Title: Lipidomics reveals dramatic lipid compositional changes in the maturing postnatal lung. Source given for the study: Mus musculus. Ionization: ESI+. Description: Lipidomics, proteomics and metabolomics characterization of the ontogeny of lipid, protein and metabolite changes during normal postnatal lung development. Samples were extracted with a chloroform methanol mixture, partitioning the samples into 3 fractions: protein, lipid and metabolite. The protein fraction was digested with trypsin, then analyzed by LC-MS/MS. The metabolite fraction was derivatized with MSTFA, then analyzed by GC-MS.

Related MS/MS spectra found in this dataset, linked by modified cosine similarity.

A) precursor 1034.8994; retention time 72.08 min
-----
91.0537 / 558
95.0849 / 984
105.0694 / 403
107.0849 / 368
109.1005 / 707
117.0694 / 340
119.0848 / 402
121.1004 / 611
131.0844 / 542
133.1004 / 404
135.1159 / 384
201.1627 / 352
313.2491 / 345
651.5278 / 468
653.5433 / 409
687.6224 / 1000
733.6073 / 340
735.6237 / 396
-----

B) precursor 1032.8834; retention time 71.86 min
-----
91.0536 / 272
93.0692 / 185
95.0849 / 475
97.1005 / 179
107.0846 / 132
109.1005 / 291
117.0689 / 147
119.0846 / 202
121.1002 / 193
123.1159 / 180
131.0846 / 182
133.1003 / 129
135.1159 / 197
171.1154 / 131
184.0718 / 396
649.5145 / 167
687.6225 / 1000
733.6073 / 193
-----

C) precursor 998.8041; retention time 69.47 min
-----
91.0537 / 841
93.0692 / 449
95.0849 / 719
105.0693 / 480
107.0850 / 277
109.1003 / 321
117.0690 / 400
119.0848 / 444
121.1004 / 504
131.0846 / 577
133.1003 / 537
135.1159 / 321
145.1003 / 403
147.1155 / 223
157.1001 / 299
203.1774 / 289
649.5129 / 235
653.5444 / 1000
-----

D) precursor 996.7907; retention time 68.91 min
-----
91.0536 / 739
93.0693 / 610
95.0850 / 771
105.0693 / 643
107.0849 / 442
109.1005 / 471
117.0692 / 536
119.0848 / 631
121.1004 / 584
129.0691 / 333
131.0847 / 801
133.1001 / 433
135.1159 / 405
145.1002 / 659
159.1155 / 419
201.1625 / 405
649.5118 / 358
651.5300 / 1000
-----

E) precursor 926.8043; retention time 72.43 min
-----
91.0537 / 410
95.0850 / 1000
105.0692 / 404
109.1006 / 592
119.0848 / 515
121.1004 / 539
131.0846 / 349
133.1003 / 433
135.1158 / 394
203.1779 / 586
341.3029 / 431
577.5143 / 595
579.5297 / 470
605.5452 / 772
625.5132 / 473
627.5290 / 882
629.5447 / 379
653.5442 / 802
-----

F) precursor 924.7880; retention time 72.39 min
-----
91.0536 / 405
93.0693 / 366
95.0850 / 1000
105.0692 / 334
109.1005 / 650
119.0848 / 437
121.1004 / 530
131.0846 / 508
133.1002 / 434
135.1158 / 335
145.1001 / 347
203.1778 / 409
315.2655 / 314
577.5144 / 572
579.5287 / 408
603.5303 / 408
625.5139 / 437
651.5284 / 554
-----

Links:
C vs D: delta m/z 2.0134, +H2
B vs C: delta m/z 34.0793, +C2H10
A vs B: delta m/z 2.0160, +H2
A vs F: delta m/z 110.1114, +C8H14
E vs F: delta m/z 2.0162, +H2

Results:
C: Tentative composition C65H108NO6+.
D: [M+NH4]+ of TG 62:12, C65H102O6 (rule-based lipid annotation).
B: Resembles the [M+NH4]+ spectrum of TG 60:8 (m/z 976.8328); the precursor differs by +C4H8. (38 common, 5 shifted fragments) So [M+NH4]+ of C67H114O6. Reads as C4H8 more (longer chain).
A: Tentative composition C67H120NO6+.
F: [M+NH4]+ of TG 56:6, C59H102O6 (rule-based lipid annotation). Only the total of carbons and double bonds is known.
E: Level 3: TG 56:5 | C59H104O6 | [M+NH4]+.
